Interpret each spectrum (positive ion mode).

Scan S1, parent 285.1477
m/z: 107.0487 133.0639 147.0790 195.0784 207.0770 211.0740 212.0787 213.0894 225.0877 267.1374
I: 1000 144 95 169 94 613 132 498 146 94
annotation: [C7H7O+] [C9H9O+] [C10H11O+] [C14H11O+ loss of C4H10O2] - [C14H11O2+ loss of C4H10O] - [C14H13O2+ loss of C4H8O] - [C18H19O2+ loss of H2O]
Result: The ion is C18H21O3+. Eluted at 4.2 min.

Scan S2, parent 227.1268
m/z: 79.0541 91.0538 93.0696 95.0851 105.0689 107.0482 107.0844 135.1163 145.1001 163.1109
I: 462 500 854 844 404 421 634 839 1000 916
annotation: [C6H7+] [C7H7+] [C7H9+] [C7H11+] [C8H9+] [C7H7O+] [C8H11+] [C10H15+ loss of C2H4O4] [C11H13+ loss of CH6O4] [C11H15O+ loss of CH2O2 + H2O]
Result: Level 3: related to the [M+H]+ ion of Dihydroactinidiolide, CC1(C)CCCC2(C)OC(=O)C=C12, with +CH2O2 (+46.0055 Da). So [M+H]+ of C12H18O4. Treat the relationship as a lead only. Eluted at 4.3 min.

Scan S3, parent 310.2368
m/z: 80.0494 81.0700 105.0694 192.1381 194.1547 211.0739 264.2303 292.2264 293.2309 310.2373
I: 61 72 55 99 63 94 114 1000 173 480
annotation: [C5H6N+] [C6H9+] [C8H9+] [C12H18NO+] - - [C17H30NO+ loss of CH2O2] [C18H30NO2+ loss of H2O] - [precursor]
Result: The ion is C18H32NO3+. Eluted at 4.3 min.

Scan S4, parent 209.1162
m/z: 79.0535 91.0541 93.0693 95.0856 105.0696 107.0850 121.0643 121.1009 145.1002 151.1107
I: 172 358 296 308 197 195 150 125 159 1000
annotation: [C6H7+] [C7H7+] [C7H9+] [C7H11+] [C8H9+] [C8H11+] [C8H9O+ loss of C4H8O2] [C9H13+ loss of C3H4O3] [C11H13+ loss of CH2O2 + H2O] [C10H15O+ loss of C2H2O2]
Result: The ion is C12H17O3+. Eluted at 4.3 min.

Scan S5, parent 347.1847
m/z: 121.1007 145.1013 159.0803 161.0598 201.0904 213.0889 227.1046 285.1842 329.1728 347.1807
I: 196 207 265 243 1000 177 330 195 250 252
annotation: [C9H13+] [C11H13+] [C11H11O+] [C10H9O2+] [C13H13O2+] [C14H13O2+] [C15H15O2+] [C19H25O2+ loss of CH2O3] [C20H25O4+ loss of H2O] [precursor]
Result: The ion is C20H27O5+. Eluted at 4.4 min.

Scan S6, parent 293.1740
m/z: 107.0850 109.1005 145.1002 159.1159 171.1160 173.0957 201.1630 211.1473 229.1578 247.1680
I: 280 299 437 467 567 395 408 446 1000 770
annotation: [C8H11+] [C8H13+] [C11H13+] [C12H15+] [C13H15+] [C12H13O+] [C15H21+ loss of C2H4O4] [C16H19+ loss of CH6O4] [C16H21O+ loss of CH2O2 + H2O] [C16H23O2+ loss of CH2O2]
Result: Ion C17H25O4+, likely [M+H]+ of C17H24O4; structure open. Eluted at 4.4 min.
Structure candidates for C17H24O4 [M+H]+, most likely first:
Aquilarabietic acid K, CC1(C(=O)O)CCCC2(C)C3CCC(=O)CC3C(=O)CC12: 0.37
CC1(C(=O)O)CCCC2(C)C3CCC(=O)C(O)=C3CCC12: 0.06
CC1(C(=O)O)CCCC2(C)C1CCC13OC1C(=O)CCC23: 0.04
something else: 0.53

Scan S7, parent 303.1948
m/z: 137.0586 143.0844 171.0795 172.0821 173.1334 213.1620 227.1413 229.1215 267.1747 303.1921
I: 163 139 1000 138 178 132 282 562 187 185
annotation: [C8H9O2+] [C11H11+] [C12H11O+] - - [C16H21+ loss of C3H6O3] [C16H19O+ loss of C3H8O2] [C15H17O2+ loss of C4H10O] - [precursor]
Result: The ion is C19H27O3+. Eluted at 4.6 min.

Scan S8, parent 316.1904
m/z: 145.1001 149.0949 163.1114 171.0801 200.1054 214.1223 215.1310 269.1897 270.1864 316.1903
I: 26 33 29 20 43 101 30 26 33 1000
annotation: [C11H13+] [C10H13O+] [C11H15O+] [C12H11O+] [C13H14NO+] [C14H16NO+] - - - [precursor]
Result: Tentative composition C19H26NO3+. Eluted at 4.7 min.

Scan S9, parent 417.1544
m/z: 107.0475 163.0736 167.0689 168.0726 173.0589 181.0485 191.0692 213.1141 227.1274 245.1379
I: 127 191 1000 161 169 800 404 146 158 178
annotation: - [C10H11O2+] [C9H11O3+] - [C11H9O2+] [C9H9O4+] [C11H11O3+] - [C12H19O4+] -
Result: The ion is C22H25O8+. Eluted at 4.7 min.

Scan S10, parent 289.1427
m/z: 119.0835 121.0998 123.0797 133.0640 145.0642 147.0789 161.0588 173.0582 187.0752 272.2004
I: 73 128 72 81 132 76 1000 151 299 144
annotation: - [C9H13+] [C8H11O+] [C9H9O+] [C10H9O+] [C10H11O+] [C10H9O2+] [C11H9O2+] [C12H11O2+] -
Result: The ion is C17H21O4+. Class: Prenol lipids. Eluted at 4.7 min.

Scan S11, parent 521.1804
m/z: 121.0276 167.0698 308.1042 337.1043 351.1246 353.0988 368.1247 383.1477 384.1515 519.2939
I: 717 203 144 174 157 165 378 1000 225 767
annotation: [C7H5O2+] [C9H11O3+] [C19H16O4+•] [C20H17O5+] - [C20H17O6+] [C21H20O6+•] [C22H23O6+] - -
Result: The ion is C29H29O9+. Eluted at 4.8 min.

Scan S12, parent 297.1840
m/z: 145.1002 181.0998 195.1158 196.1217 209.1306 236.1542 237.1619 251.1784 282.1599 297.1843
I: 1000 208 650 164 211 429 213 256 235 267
annotation: [C11H13+] [C14H13+] [C15H15+] - [C16H17+ loss of C4H8O2] [C18H20+•] [C18H21+ loss of C2H4O2] [C19H23+ loss of CH2O2] [C19H22O2+•] [precursor]
Result: The ion is C20H25O2+. Eluted at 4.8 min.

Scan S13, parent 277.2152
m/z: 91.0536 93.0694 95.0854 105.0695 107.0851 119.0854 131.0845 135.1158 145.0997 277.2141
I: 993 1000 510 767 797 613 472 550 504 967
annotation: [C7H7+] [C7H9+] [C7H11+] [C8H9+] [C8H11+] [C9H11+] [C10H11+] [C10H15+] [C11H13+] [precursor]
Result: The ion is C18H29O2+. Eluted at 4.8 min.

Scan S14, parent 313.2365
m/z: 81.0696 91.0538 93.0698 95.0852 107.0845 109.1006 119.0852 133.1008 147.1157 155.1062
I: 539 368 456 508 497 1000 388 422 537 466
annotation: [C6H9+] [C7H7+] [C7H9+] [C7H11+] [C8H11+] [C8H13+] [C9H11+] - [C11H15+] [C9H15O2+]
Result: The ion is C18H33O4+. Class: Fatty Acyls. Eluted at 4.8 min.

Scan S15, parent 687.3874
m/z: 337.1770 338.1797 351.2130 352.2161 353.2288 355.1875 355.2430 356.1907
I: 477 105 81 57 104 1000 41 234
annotation: - - - - - - [C18H36NaO5+] -
Result: The ion is C40H56NaO8+. Eluted at 4.9 min.

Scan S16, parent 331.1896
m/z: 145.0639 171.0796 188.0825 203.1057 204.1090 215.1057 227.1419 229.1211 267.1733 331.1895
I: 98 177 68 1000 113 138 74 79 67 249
annotation: [C10H9O+] [C12H11O+] - [C13H15O2+] - [C14H15O2+] [C16H19O+] [C15H17O2+] [C19H23O+ loss of CH2O2 + H2O] [precursor]
Result: The ion is C20H27O4+. Eluted at 4.9 min.

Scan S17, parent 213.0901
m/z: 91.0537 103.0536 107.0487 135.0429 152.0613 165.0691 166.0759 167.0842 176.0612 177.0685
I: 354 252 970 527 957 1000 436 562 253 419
annotation: [C7H7+] [C8H7+] [C7H7O+] [C8H7O2+ loss of C6H6] [C12H8+•] [C13H9+ loss of CH4O2] [C13H10+•] [C13H11+ loss of CH2O2] [C14H8+•] [C14H9+ loss of 2 H2O]
Result: The ion is C14H13O2+. Eluted at 5.0 min.

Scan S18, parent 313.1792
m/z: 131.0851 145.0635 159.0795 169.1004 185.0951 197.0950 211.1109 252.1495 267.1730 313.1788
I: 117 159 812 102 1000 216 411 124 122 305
annotation: [C10H11+] [C10H9O+] [C11H11O+] [C13H13+] [C13H13O+] [C14H13O+] [C15H15O+] [C18H20O+•] [C19H23O+ loss of CH2O2] [precursor]
Result: The ion is C20H25O3+. Class: Prenol lipids. Eluted at 5.0 min.

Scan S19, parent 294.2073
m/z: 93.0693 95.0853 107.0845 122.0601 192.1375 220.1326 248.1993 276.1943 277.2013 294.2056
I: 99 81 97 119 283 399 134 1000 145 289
annotation: [C7H9+] [C7H11+] [C8H11+] [C7H8NO+] [C12H18NO+] [C13H18NO2+ loss of C4H10O] [C16H26NO+ loss of CH2O2] [C17H26NO2+ loss of H2O] [C17H27NO2+•] [precursor]
Result: Tentative composition C17H28NO3+. May be an in-source fragment. Eluted at 5.0 min.

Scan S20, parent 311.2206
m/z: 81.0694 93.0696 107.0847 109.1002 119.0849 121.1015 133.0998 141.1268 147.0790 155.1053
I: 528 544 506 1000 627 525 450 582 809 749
annotation: [C6H9+] [C7H9+] [C8H11+] [C8H13+] [C9H11+] [C9H13+] - [C9H17O+] [C10H11O+] [C9H15O2+]
Result: The ion is C18H31O4+. Eluted at 5.3 min.

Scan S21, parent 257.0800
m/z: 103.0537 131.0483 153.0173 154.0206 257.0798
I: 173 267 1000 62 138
annotation: [C8H7+] [C9H7O+] [C7H5O4+] - [precursor]
Result: Pinocembrin, C15H12O4, [M+H]+, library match (level 2). SMILES c1(O)cc(O)cc2c1C(=O)CC(c1ccccc1)O2. Class: Phenylpropanoids and polyketides > Flavonoids. Eluted at 5.3 min.

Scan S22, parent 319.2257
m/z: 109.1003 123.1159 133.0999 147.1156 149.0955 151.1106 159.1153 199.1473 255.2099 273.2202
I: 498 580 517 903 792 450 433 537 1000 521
annotation: [C8H13+] [C9H15+] - [C11H15+] [C10H13O+] [C10H15O+] [C12H15+] [C15H19+] [C19H27+ loss of CH2O2 + H2O] [C19H29O+ loss of CH2O2]
Result: The ion is C20H31O3+. Eluted at 5.4 min.

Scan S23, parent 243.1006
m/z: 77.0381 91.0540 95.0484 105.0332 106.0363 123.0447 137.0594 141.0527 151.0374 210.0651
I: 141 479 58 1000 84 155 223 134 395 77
annotation: [C6H5+] [C7H7+] [C6H7O+] [C7H5O+] - - [C8H9O2+] - [C8H7O3+ loss of C7H8] -
Result: Ion C15H15O3+, likely [M+H]+ of C15H14O3; structure open. Eluted at 5.4 min.

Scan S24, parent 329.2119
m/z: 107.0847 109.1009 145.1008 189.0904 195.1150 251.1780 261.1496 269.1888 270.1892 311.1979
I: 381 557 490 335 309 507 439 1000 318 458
annotation: [C8H11+] [C8H13+] [C11H13+] [C12H13O2+] [C15H15+] [C19H23+ loss of C2H6O3] - [C19H25O+ loss of C2H4O2] - [C21H27O2+ loss of H2O]
Result: The ion is C21H29O3+. Eluted at 5.4 min.

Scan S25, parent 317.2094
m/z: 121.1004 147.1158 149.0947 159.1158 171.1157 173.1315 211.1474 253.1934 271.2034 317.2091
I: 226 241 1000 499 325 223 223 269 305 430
annotation: [C9H13+] [C11H15+] [C10H13O+] [C12H15+] [C13H15+] [C13H17+] [C16H19+] [C19H25+ loss of CH2O2 + H2O] [C19H27O+ loss of CH2O2] [precursor]
Result: The ion is C20H29O3+. Class: Prenol lipids. Eluted at 5.5 min.

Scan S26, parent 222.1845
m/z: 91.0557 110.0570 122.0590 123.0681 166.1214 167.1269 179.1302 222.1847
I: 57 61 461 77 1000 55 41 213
annotation: - - [C7H8NO+] - [C10H16NO+ loss of C4H8] - - [precursor]
Result: Ion C14H24NO+, likely [M+H]+ of C14H23NO; structure open. Eluted at 5.6 min.

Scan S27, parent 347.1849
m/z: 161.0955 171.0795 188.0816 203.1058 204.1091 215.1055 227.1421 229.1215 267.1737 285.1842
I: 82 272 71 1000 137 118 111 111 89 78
annotation: [C11H13O+] [C12H11O+] - [C13H15O2+] - [C14H15O2+] [C16H19O+] [C15H17O2+] [C19H23O+ loss of CH4O4] [C19H25O2+ loss of CH2O3]
Result: The ion is best explained as C20H27O5+. Eluted at 5.7 min.

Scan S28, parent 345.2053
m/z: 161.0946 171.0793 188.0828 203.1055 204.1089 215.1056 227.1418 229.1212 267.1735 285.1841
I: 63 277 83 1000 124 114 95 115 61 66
annotation: [C11H13O+] [C12H11O+] - [C13H15O2+] - [C14H15O2+] [C16H19O+] [C15H17O2+] [C19H23O+ loss of C2H6O3] [C19H25O2+ loss of C2H4O2]
Result: Ion C21H29O4+, likely [M+H]+ of C21H28O4; structure open. Class: Prenol lipids. Eluted at 5.7 min.
Structure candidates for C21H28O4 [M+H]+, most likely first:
Methyl 15-hydroxy-7-oxodehydroabietate, COC(=O)C1(C)CCCC2(C)c3ccc(C(C)(C)O)cc3C(=O)CC12: 0.38
COC(=O)C1(C)CCCC2(C)c3cc(OC)c(C(C)=O)cc3CCC12: 0.27
COC(=O)C1(C)CCCC2(C)c3cc(O)c(C(C)C)cc3C(=O)CC12: 0.05
something else: 0.30

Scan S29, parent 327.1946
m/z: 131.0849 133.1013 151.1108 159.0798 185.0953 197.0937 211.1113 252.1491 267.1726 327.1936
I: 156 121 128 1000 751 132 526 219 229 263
annotation: [C10H11+] - [C10H15O+] [C11H11O+] [C13H13O+] - [C15H15O+] [C18H20O+•] [C19H23O+ loss of C2H4O2] [precursor]
Result: The ion is C21H27O3+. Eluted at 5.7 min.
Structure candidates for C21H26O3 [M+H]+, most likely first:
COC(=O)C1(C)CCCC2(C)c3ccc(C=CC=O)cc3CCC12: 0.07
C=C(C)c1ccc2c(c1)C(=O)CC1C(C)(C(=O)OC)CCCC21C (in silico): 0.06
something else: 0.87

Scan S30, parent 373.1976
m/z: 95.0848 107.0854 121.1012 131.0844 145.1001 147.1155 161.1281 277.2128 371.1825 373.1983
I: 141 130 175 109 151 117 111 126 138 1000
annotation: [C7H11+] [C8H11+] [C9H13+] [C10H11+] [C11H13+] [C11H15+] - - - [precursor]
Result: Ion C20H30NaO5+, likely [M+Na]+ of C20H30O5; structure open. Eluted at 5.7 min.
Structure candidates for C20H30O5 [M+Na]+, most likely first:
Andrographolide, C=C1CCC2C(C)(CO)C(O)CCC2(C)C1CC=C1C(=O)OCC1O: 0.28
CC1C(=O)C23CCC4C(C)(C(=O)O)CCCC4(C)C2(O)CC(O)C1C3: 0.04
something else: 0.68

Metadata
Source: Mus musculus
Mass spectrometer: maXis
Preparation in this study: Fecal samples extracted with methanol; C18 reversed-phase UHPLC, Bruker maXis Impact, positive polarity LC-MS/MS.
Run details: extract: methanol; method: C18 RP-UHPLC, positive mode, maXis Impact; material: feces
Project: SEED Mouse Fecal
